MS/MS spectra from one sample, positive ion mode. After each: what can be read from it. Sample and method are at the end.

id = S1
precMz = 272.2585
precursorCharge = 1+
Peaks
- 254.2479:1.00 <C16H32NO+ (H2O lost)>
- 272.2585:0.29 <C16H34NO2+ precursor>
- 255.2513:0.19
- 100.0758:0.15 <C5H10NO+ (C11H24O lost)>
- 86.0602:0.07
- 254.2118:0.07
- 212.2375:0.05 <C14H30N+ (C2H4O2 lost)>
- 95.0855:0.03
- 57.0703:0.03 <C4H9+>
- 88.0758:0.02 <C4H10NO+ (C12H24O lost)>
ID: Level 3: related to the [M+H]+ ion of N-(10-hydroxy-10-methylundecyl)acetamide, CC(=O)NCCCCCCCCCC(C)(C)O, with +C2H4 (+28.0313 Da). That gives C16H33NO2 ([M+H]+). The scaffold is a hypothesis. tR 260 s.

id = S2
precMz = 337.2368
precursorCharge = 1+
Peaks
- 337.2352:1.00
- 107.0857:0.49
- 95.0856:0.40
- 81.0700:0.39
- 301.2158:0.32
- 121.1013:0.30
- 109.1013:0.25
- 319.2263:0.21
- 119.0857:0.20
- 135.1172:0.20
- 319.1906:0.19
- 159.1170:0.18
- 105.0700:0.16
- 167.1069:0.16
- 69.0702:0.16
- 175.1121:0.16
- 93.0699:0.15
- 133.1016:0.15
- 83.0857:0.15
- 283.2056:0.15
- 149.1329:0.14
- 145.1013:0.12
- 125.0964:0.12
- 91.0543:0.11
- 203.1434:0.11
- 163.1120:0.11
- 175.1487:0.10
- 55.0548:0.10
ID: Not annotated. tR 261 s.

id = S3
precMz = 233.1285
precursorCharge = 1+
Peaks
- 233.1285:1.00 <C13H17N2O2+ precursor>
- 191.1182:0.17 <C11H15N2O+ (C2H2O lost)>
- 192.1023:0.06 <C11H14NO2+ (C2H3N lost)>
- 150.0915:0.04 <C9H12NO+ (C4H5NO lost)>
- 174.0915:0.03 <C11H12NO+ (C2H5NO lost)>
- 163.0867:0.03 <C9H11N2O+ (C4H6O lost)>
- 190.1103:0.02 <C11H14N2O+•>
- 215.1179:0.02 <C13H15N2O+ (H2O lost)>
- 164.1070:0.02 <C10H14NO+ (C3H3NO lost)>
- 192.1213:0.02
- 173.1080:0.01 <C11H13N2+ (C2H4O2 lost)>
- 163.1227:0.01 <C10H15N2+ (C3H2O2 lost)>
- 146.0966:0.01 <C10H12N+ (C3H5NO2 lost)>
- 162.0787:0.01
- 218.1049:0.01
- 205.1339:0.01
- 193.1057:0.01
- 97.0649:0.01
- 91.8885:0.01
ID: Composition C13H17N2O2+; not identified further. tR 263 s.

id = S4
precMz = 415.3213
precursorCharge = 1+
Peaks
- 397.3102:1.00 <C27H41O2+ (H2O lost)>
- 398.3131:0.35
- 145.1014:0.31 <C11H13+>
- 159.1169:0.30 <C12H15+>
- 95.0856:0.30 <C7H11+>
- 81.0701:0.29 <C6H9+>
- 109.1014:0.27 <C8H13+>
- 119.0857:0.25 <C9H11+>
- 213.1642:0.23 <C16H21+>
- 97.1014:0.23 <C7H13+>
- 107.0856:0.22 <C8H11+>
- 135.1169:0.22 <C10H15+>
- 161.1325:0.22 <C12H17+>
- 133.1015:0.21 <C10H13+>
- 69.0702:0.20 <C5H9+>
- 93.0698:0.18 <C7H9+>
- 255.2101:0.18 <C19H27+ (C8H16O3 lost)>
- 162.1124:0.17
- 121.1015:0.17 <C9H13+>
- 105.0700:0.17 <C8H9+>
- 147.1171:0.16 <C11H15+>
- 149.1324:0.14 <C11H17+>
- 415.3213:0.14 <C27H43O3+ precursor>
- 173.1327:0.14 <C13H17+>
- 199.1486:0.13 <C15H19+>
- 381.3151:0.13
- 241.1951:0.13 <C18H25+ (C9H18O3 lost)>
- 399.3243:0.12
ID: Composition C27H43O3+; not identified further. tR 263 s.

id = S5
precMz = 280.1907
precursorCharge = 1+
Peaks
- 149.0962:1.00 <C10H13O+ (C6H13NO2 lost)>
- 245.1536:0.34 <C16H21O2+ (H2O + NH3 lost)>
- 150.0995:0.12
- 127.0756:0.09 <C7H11O2+ (C9H15NO lost)>
- 246.1570:0.06
- 81.0700:0.06 <C6H9+ (C10H17NO3 lost)>
- 137.0964:0.06 <C9H13O+ (C7H13NO2 lost)>
- 95.0855:0.04 <C7H11+ (C9H15NO3 lost)>
- 263.1639:0.04
- 201.1280:0.04
- 67.0545:0.03
- 85.0649:0.02
- 109.1014:0.02
- 109.0649:0.02
ID: Composition C16H26NO3+; not identified further. tR 264 s.

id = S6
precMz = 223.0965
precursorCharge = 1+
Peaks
- 149.0235:1.00 <C8H5O3+ (C4H10O lost)>
- 177.0549:0.27 <C10H9O3+ (C2H6O lost)>
- 141.9589:0.20
- 113.9639:0.16
- 159.9692:0.12
- 150.0269:0.09
- 200.9729:0.06
- 155.9749:0.06
- 178.0581:0.04
- 156.9826:0.03
- 165.0545:0.03
- 93.0699:0.03
- 177.9570:0.03
- 72.9374:0.02
- 81.0700:0.02
- 131.9745:0.02
ID: Best structure, with high confidence: Diethyl phthalate, CCOC(=O)c1ccccc1C(=O)OCC (C12H14O4, [M+H]+). tR 267 s.
Possible structures for C12H14O4 [M+H]+ (probability): Diethyl phthalate, CCOC(=O)c1ccccc1C(=O)OCC (0.95); other (0.05)

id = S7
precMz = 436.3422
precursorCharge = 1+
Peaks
- 356.2946:1.00 <C24H38NO+ (C2H8O3 lost)>
- 183.1172:0.82 <C14H15+>
- 373.2739:0.48 <C24H37O3+ (C2H9NO lost)>
- 157.1013:0.45 <C12H13+>
- 355.2631:0.36 <C24H35O2+ (C2H11NO2 lost)>
- 99.0805:0.35 <C6H11O+>
- 95.0856:0.34 <C7H11+>
- 107.0856:0.32 <C8H11+>
- 339.2685:0.32 <C24H35O+ (C2H11NO3 lost)>
- 181.1017:0.29 <C14H13+>
- 201.1278:0.28 <C14H17O+>
- 391.2844:0.26 <C24H39O4+ (C2H7N lost)>
- 99.0441:0.26 <C5H7O2+>
- 69.0701:0.24 <C5H9+>
- 357.2989:0.23
- 133.1014:0.23 <C10H13+>
- 199.1485:0.23 <C15H19+>
- 223.1483:0.23 <C17H19+>
- 149.1328:0.23 <C11H17+>
- 161.1326:0.23 <C12H17+>
- 121.1013:0.22 <C9H13+>
- 145.1011:0.22 <C11H13+>
- 327.2678:0.22 <C23H35O+ (C3H11NO3 lost)>
- 356.2662:0.22
- 109.1015:0.21 <C8H13+>
- 147.1172:0.21 <C11H15+>
- 81.0701:0.20 <C6H9+>
- 151.1119:0.20 <C10H15O+>
ID: Composition C26H46NO4+; not identified further. tR 271 s.

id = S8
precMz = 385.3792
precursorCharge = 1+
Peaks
- 86.0965:1.00 <C5H12N+>
- 367.3683:0.97 <C23H47N2O+ (H2O lost)>
- 115.0868:0.90 <C5H11N2O+>
- 385.3788:0.55 <C23H49N2O2+ precursor>
- 368.3720:0.31
- 70.0654:0.19 <C4H8N+>
- 350.3413:0.19 <C23H44NO+ (H2O + NH3 lost)>
- 81.0700:0.11 <C6H9+>
- 69.0703:0.10 <C5H9+>
- 116.0708:0.10 <C5H10NO2+>
- 109.1014:0.10 <C8H13+>
- 351.3009:0.09
- 149.0964:0.09 <C10H13O+>
- 105.0701:0.09 <C8H9+>
- 107.0856:0.08 <C8H11+>
- 135.1172:0.08 <C10H15+>
- 95.0855:0.08 <C7H11+>
- 133.1014:0.08 <C10H13+>
- 103.1230:0.07 <C5H15N2+>
- 83.0857:0.07 <C6H11+>
- 91.8885:0.07
- 369.3125:0.06
- 87.0999:0.06
- 229.1082:0.06
- 135.0802:0.06 <C9H11O+>
- 93.0701:0.05 <C7H9+>
- 121.1016:0.05 <C9H13+>
- 67.0546:0.05 <C5H7+>
ID: Ion C23H49N2O2+, likely [M+H]+ of C23H48N2O2; structure open. tR 272 s.
Possible structures for C23H48N2O2 [M+H]+ (probability): CCCCCCC(O)CCCCCCCCCCC(=O)NCCCCCN (in silico) (0.13); CCCCCCCCCCCCCCCC(O)CC(=O)NCCCCCN (in silico) (0.06); other (0.81)

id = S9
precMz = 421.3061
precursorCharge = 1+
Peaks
- 403.2956:1.00 <C24H39N2O3+ (H2O lost)>
- 114.0915:0.75 <C6H12NO+>
- 183.1171:0.34 <C14H15+>
- 131.1181:0.33 <C6H15N2O+>
- 81.0700:0.30 <C6H9+>
- 404.2991:0.28
- 147.0804:0.24 <C10H11O+>
- 255.1751:0.24
- 245.1902:0.23 <C17H25O+ (C7H16N2O3 lost)>
- 95.0856:0.20 <C7H11+>
- 273.1849:0.19 <C18H25O2+ (C6H16N2O2 lost)>
- 67.0546:0.19 <C5H7+>
- 149.0964:0.18 <C10H13O+>
- 175.0755:0.18 <C11H11O2+>
- 99.0805:0.16 <C6H11O+>
- 157.1013:0.16 <C12H13+>
- 109.1014:0.16 <C8H13+>
- 69.0702:0.15 <C5H9+>
- 344.2589:0.15 <C22H34NO2+ (C2H7NO2 lost)>
- 72.0810:0.14 <C4H10N+>
- 151.0755:0.13 <C9H11O2+>
- 135.0808:0.13 <C9H11O+>
- 97.0649:0.12 <C6H9O+>
- 93.0700:0.12 <C7H9+>
- 199.1486:0.12 <C15H19+>
- 161.0961:0.12 <C11H13O+>
- 175.1120:0.11 <C12H15O+>
- 119.0859:0.11 <C9H11+>
ID: Ion C24H41N2O4+, likely [M+H]+ of C24H40N2O4; structure open. tR 272 s.

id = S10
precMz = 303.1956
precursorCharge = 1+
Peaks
- 149.0962:1.00 <C10H13O+ (C9H14O2 lost)>
- 147.0806:0.86 <C10H11O+ (C9H16O2 lost)>
- 180.1020:0.84
- 303.1954:0.66 <C19H27O3+ precursor>
- 113.0598:0.54 <C6H9O2+ (C13H18O lost)>
- 121.1014:0.43 <C9H13+ (C10H14O3 lost)>
- 161.0963:0.42 <C11H13O+ (C8H14O2 lost)>
- 187.1122:0.38 <C13H15O+ (C6H12O2 lost)>
- 81.0700:0.35 <C6H9+>
- 95.0855:0.35 <C7H11+>
- 285.1847:0.32 <C19H25O2+ (H2O lost)>
- 119.0856:0.30 <C9H11+ (C10H16O3 lost)>
- 109.1014:0.28 <C8H13+ (C11H14O3 lost)>
- 175.1118:0.24 <C12H15O+ (C7H12O2 lost)>
- 107.0856:0.23 <C8H11+ (C11H16O3 lost)>
- 97.1012:0.23 <C7H13+>
- 69.0702:0.22 <C5H9+>
- 267.1954:0.22
- 90.9766:0.21
- 123.1170:0.19 <C9H15+ (C10H12O3 lost)>
- 55.0547:0.19 <C4H7+>
- 135.1172:0.18 <C10H15+ (C9H12O3 lost)>
- 93.0699:0.18 <C7H9+>
- 287.2037:0.16
- 133.1014:0.16 <C10H13+ (C9H14O3 lost)>
- 97.0648:0.16 <C6H9O+>
- 147.1168:0.16 <C11H15+ (C8H12O3 lost)>
- 83.0857:0.14 <C6H11+>
ID: Composition C19H27O3+; not identified further. tR 274 s.
Possible structures for C19H26O3 [M+H]+ (probability): Allethrin, C=CCC1=C(C)C(OC(=O)C2C(C=C(C)C)C2(C)C)CC1=O (0.48); COc1cc2c(cc1C)CCC1C(C)(C(=O)O)CCCC21C (0.12); other (0.40)

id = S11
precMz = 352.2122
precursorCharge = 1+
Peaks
- 317.1748:1.00 <C19H25O4+ (H2O + NH3 lost)>
- 318.1782:0.74
- 179.0704:0.37 <C10H11O3+ (C9H19NO2 lost)>
- 95.0854:0.16 <C7H11+>
- 219.1017:0.15 <C13H15O3+ (C6H15NO2 lost)>
- 109.1014:0.15 <C8H13+>
- 228.1382:0.13
- 81.0700:0.12 <C6H9+>
- 133.1013:0.11 <C10H13+>
- 180.0739:0.11
- 145.1014:0.11 <C11H13+>
- 93.0699:0.10 <C7H9+>
- 135.1169:0.10 <C10H15+>
- 107.0856:0.09 <C8H11+>
- 159.1169:0.09 <C12H15+ (C7H15NO5 lost)>
- 319.1815:0.09
- 119.0857:0.08 <C9H11+>
- 121.1013:0.08 <C9H13+>
- 309.2579:0.07
- 161.1327:0.07 <C12H17+ (C7H13NO5 lost)>
- 83.0856:0.07 <C6H11+>
- 123.0804:0.06 <C8H11O+>
- 111.0805:0.06 <C7H11O+>
- 149.0961:0.06 <C10H13O+>
- 99.0441:0.06 <C5H7O2+>
- 67.0545:0.06 <C5H7+>
- 173.1325:0.06 <C13H17+ (C6H13NO5 lost)>
- 301.2160:0.06
ID: Ion C19H30NO5+, likely [M+NH4]+ of C19H26O5; structure open. tR 278 s.

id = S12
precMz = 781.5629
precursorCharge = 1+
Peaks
- 309.2576:1.00 <C23H33+>
- 373.2736:0.75 <C24H37O3+>
- 355.2630:0.65 <C24H35O2+>
- 145.1014:0.42 <C11H13+>
- 391.2842:0.27 <C24H39O4+>
- 310.2610:0.26
- 337.2526:0.22 <C24H33O+>
- 374.2770:0.21
- 149.1326:0.18 <C11H17+>
- 356.2665:0.16
- 215.1795:0.12 <C16H23+>
- 201.1641:0.09 <C15H21+>
- 147.1170:0.08 <C11H15+>
- 319.2418:0.08 <C24H31+>
- 199.1484:0.08 <C15H19+>
- 213.1638:0.08 <C16H21+>
- 245.1536:0.07 <C16H21O2+>
- 338.2555:0.06
- 392.2880:0.06
- 109.1013:0.06 <C8H13+>
- 107.0856:0.06 <C8H11+>
- 161.1325:0.05 <C12H17+>
- 81.0700:0.05 <C6H9+>
- 159.1168:0.05 <C12H15+>
- 227.1794:0.05 <C17H23+>
- 95.0855:0.04 <C7H11+>
- 146.1046:0.04
- 119.0857:0.04 <C9H11+>
ID: Composition C48H77O8+; not identified further. tR 282 s.

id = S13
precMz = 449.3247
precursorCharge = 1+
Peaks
- 395.2944:1.00 <C27H39O2+ (3 H2O lost)>
- 413.3049:0.95 <C27H41O3+ (2 H2O lost)>
- 97.1012:0.40 <C7H13+>
- 396.2976:0.34
- 414.3085:0.29
- 253.1950:0.27
- 213.1641:0.20 <C16H21+>
- 109.1013:0.17 <C8H13+>
- 145.1014:0.16 <C11H13+>
- 143.1068:0.16
- 197.1329:0.15 <C15H17+>
- 159.1169:0.14 <C12H15+>
- 95.0855:0.13 <C7H11+>
- 81.0699:0.13 <C6H9+>
- 107.0855:0.13 <C8H11+>
- 147.1171:0.12 <C11H15+>
- 157.1012:0.12 <C12H13+>
- 231.1744:0.11
- 239.1793:0.10 <C18H23+>
- 125.0962:0.10
- 119.0856:0.09 <C9H11+>
- 225.1638:0.09
- 171.1170:0.09 <C13H15+>
- 233.1537:0.09 <C15H21O2+>
- 131.0858:0.09 <C10H11+>
- 105.0700:0.09 <C8H9+>
- 133.1014:0.09 <C10H13+>
- 309.2573:0.08
ID: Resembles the [M+H]+ spectrum of trihydroxycholestanoic acid (CC(CCCC(C)C1CCC2C3C(O)CC4CC(O)CCC4(C)C3CC(O)C12C)C(=O)O, m/z 451.3418); the precursor differs by -H2. That gives C27H44O5 ([M+H]+). Reads as two fewer hydrogens (one more ring or double bond). The scaffold is a hypothesis. tR 284 s.

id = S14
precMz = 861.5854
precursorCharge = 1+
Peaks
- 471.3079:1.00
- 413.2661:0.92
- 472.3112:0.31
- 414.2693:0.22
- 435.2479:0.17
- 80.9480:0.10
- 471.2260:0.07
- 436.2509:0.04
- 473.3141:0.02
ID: Unknown. tR 284 s.

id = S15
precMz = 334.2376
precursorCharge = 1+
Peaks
- 334.2375:1.00 <C20H32NO3+ precursor>
- 86.0965:0.80 <C5H12N+>
- 123.0442:0.10 <C7H7O2+>
- 95.0855:0.04 <C7H11+>
- 87.0998:0.04
- 97.0648:0.03
- 109.1013:0.03
- 81.0700:0.02
- 112.0757:0.02
- 101.0597:0.02
- 211.1484:0.02
- 115.0753:0.02
- 123.0804:0.02
- 107.0855:0.02
- 149.0600:0.02
- 71.0858:0.02
- 121.1014:0.02
- 69.0701:0.02
ID: Composition C20H32NO3+; not identified further. Class: Piperidines. tR 285 s.

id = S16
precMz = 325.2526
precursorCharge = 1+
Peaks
- 325.2526:1.00 <C23H33O+ precursor>
- 147.1171:0.76 <C11H15+ (C12H18O lost)>
- 145.1014:0.34 <C11H13+ (C12H20O lost)>
- 307.2422:0.23 <C23H31+ (H2O lost)>
- 107.0856:0.11 <C8H11+>
- 95.0855:0.11 <C7H11+>
- 199.1485:0.11 <C15H19+ (C8H14O lost)>
- 213.1640:0.10 <C16H21+ (C7H12O lost)>
- 215.1796:0.09 <C16H23+ (C7H10O lost)>
- 109.1014:0.09 <C8H13+>
- 161.1324:0.09 <C12H17+ (C11H16O lost)>
- 159.1170:0.09 <C12H15+ (C11H18O lost)>
- 148.1203:0.08
- 105.0700:0.08 <C8H9+>
- 165.1277:0.08 <C11H17O+ (C12H16 lost)>
- 119.0859:0.08 <C9H11+>
- 81.0700:0.08 <C6H9+>
- 121.1014:0.07 <C9H13+>
- 308.2452:0.07
- 211.1486:0.07 <C16H19+ (C7H14O lost)>
- 255.2106:0.06 <C19H27+ (C4H6O lost)>
- 197.1330:0.06 <C15H17+ (C8H16O lost)>
- 133.1015:0.05 <C10H13+ (C13H20O lost)>
- 93.0698:0.04 <C7H9+>
- 187.1485:0.04 <C14H19+ (C9H14O lost)>
- 201.1640:0.04 <C15H21+ (C8H12O lost)>
- 173.1330:0.04 <C13H17+ (C10H16O lost)>
- 146.1046:0.03
ID: Composition C23H33O+; not identified further. tR 287 s.

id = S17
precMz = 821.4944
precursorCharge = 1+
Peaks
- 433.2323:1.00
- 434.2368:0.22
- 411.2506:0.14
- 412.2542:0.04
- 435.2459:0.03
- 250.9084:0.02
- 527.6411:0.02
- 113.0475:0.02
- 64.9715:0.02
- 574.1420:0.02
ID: No annotation. tR 288 s.

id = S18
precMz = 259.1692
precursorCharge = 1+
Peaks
- 131.0858:1.00 <C10H11+ (C7H12O2 lost)>
- 145.1013:0.87 <C11H13+ (C6H10O2 lost)>
- 159.1167:0.25 <C12H15+ (C5H8O2 lost)>
- 157.1011:0.22 <C12H13+ (C5H10O2 lost)>
- 259.1688:0.22 <C17H23O2+ precursor>
- 95.0858:0.15 <C7H11+ (C10H12O2 lost)>
- 132.0894:0.14
- 105.0699:0.12 <C8H9+ (C9H14O2 lost)>
- 197.1333:0.11 <C15H17+ (C2H6O2 lost)>
- 83.0856:0.11 <C6H11+ (C11H12O2 lost)>
- 146.1049:0.11
- 101.0599:0.10 <C5H9O2+ (C12H14 lost)>
- 223.1487:0.10 <C17H19+ (2 H2O lost)>
- 119.0858:0.10 <C9H11+ (C8H12O2 lost)>
- 241.1591:0.10 <C17H21O+ (H2O lost)>
- 199.1488:0.09 <C15H19+ (C2H4O2 lost)>
- 123.0808:0.08 <C8H11O+ (C9H12O lost)>
- 121.1016:0.08 <C9H13+ (C8H10O2 lost)>
- 69.0703:0.08 <C5H9+ (C12H14O2 lost)>
- 136.1124:0.07
- 109.0650:0.06 <C7H9O+ (C10H14O lost)>
- 71.0858:0.06 <C5H11+ (C12H12O2 lost)>
- 113.0600:0.06 <C6H9O2+ (C11H14 lost)>
- 171.1171:0.06 <C13H15+ (C4H8O2 lost)>
- 213.1641:0.06 <C16H21+ (CH2O2 lost)>
- 85.0651:0.06 <C5H9O+ (C12H14O lost)>
- 165.0914:0.06 <C10H13O2+ (C7H10 lost)>
- 143.0864:0.05 <C11H11+ (C6H12O2 lost)>
ID: Composition C17H23O2+; not identified further. tR 292 s.

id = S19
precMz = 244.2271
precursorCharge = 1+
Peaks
- 191.1797:1.00 <C14H23+ (2 H2O + NH3 lost)>
- 227.2004:0.80 <C14H27O2+ (NH3 lost)>
- 95.0855:0.66 <C7H11+ (C7H19NO2 lost)>
- 151.1482:0.63 <C11H19+ (C3H11NO2 lost)>
- 62.0604:0.59 <C2H8NO+ (C12H22O lost)>
- 109.1013:0.54 <C8H13+ (C6H17NO2 lost)>
- 121.1014:0.54 <C9H13+ (C5H17NO2 lost)>
- 226.1800:0.42
- 69.0702:0.37 <C5H9+ (C9H21NO2 lost)>
- 149.1326:0.37 <C11H17+ (C3H13NO2 lost)>
- 123.1169:0.35 <C9H15+ (C5H15NO2 lost)>
- 169.0861:0.34
- 135.1170:0.31
- 83.0857:0.26 <C6H11+ (C8H19NO2 lost)>
- 107.0855:0.25 <C8H11+ (C6H19NO2 lost)>
- 81.0700:0.24 <C6H9+ (C8H21NO2 lost)>
- 109.0649:0.23 <C7H9O+ (C7H21NO lost)>
- 99.0804:0.20 <C6H11O+ (C8H19NO lost)>
- 192.1835:0.20
- 97.1012:0.15 <C7H13+ (C7H17NO2 lost)>
- 127.1120:0.15 <C8H15O+ (C6H15NO lost)>
- 85.0649:0.14 <C5H9O+ (C9H21NO lost)>
- 181.0968:0.14
- 86.0964:0.14
- 180.1749:0.13 <C12H22N+ (C2H8O2 lost)>
- 93.0700:0.12 <C7H9+ (C7H21NO2 lost)>
- 111.1170:0.11 <C8H15+ (C6H15NO2 lost)>
- 57.0703:0.11 <C4H9+ (C10H21NO2 lost)>
ID: Level 3: NAE 12:0 | C14H29NO2 | [M+H]+. tR 293 s.

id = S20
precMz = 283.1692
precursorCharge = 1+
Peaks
- 223.1481:1.00 <C17H19+ (C2H4O2 lost)>
- 283.1692:0.31 <C19H23O2+ precursor>
- 247.1480:0.26 <C19H19+ (2 H2O lost)>
- 224.1515:0.22
- 265.1584:0.13 <C19H21O+ (H2O lost)>
- 195.1172:0.10 <C15H15+ (C4H8O2 lost)>
- 169.1014:0.09 <C13H13+ (C6H10O2 lost)>
- 197.1328:0.05 <C15H17+ (C4H6O2 lost)>
- 237.1637:0.05 <C18H21+ (CH2O2 lost)>
- 248.1518:0.05
- 181.1013:0.05 <C14H13+ (C5H10O2 lost)>
- 223.1119:0.04
- 81.0700:0.04
- 155.0856:0.03
- 266.1622:0.03
- 221.1325:0.03
- 69.0703:0.02
- 183.1172:0.02
ID: Composition C19H23O2+; not identified further. tR 294 s.

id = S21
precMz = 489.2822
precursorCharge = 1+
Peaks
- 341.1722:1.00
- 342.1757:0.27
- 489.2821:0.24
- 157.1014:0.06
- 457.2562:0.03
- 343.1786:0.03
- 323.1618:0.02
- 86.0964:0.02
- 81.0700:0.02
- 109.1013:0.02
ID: No annotation. tR 294 s.

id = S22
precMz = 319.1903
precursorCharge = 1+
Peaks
- 223.1481:1.00 <C17H19+ (C2H8O4 lost)>
- 213.1640:0.85 <C16H21+ (C3H6O4 lost)>
- 171.1169:0.60 <C13H15+ (C6H12O4 lost)>
- 197.1329:0.45 <C15H17+ (C4H10O4 lost)>
- 283.1691:0.34 <C19H23O2+ (2 H2O lost)>
- 265.1586:0.29 <C19H21O+ (3 H2O lost)>
- 199.1485:0.26 <C15H19+ (C4H8O4 lost)>
- 157.1012:0.24 <C12H13+ (C7H14O4 lost)>
- 224.1514:0.19
- 215.1431:0.18 <C15H19O+ (C4H8O3 lost)>
- 214.1673:0.17
- 131.0859:0.15 <C10H11+ (C9H16O4 lost)>
- 247.1481:0.14 <C19H19+ (H8O4 lost)>
- 145.1014:0.14 <C11H13+ (C8H14O4 lost)>
- 155.0856:0.13 <C12H11+ (C7H16O4 lost)>
- 129.0549:0.12
- 105.0699:0.11 <C8H9+>
- 111.0442:0.10
- 169.1014:0.10 <C13H13+ (C6H14O4 lost)>
- 195.1171:0.09
- 172.1202:0.09
- 237.1638:0.09 <C18H21+ (CH6O4 lost)>
- 183.1172:0.09 <C14H15+ (C5H12O4 lost)>
- 143.0857:0.08 <C11H11+ (C8H16O4 lost)>
- 198.1362:0.08
- 89.0233:0.07
- 223.1120:0.07 <C16H15O+ (C3H12O3 lost)>
- 284.1724:0.07
ID: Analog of Compactin diol lactone (CC1C=CC2=CCCC(O)C2C1CCC1CC(O)CC(=O)O1); mass difference +12.0000, +C. Formula C19H26O4, [M+H]+. The link is tentative. tR 294 s.
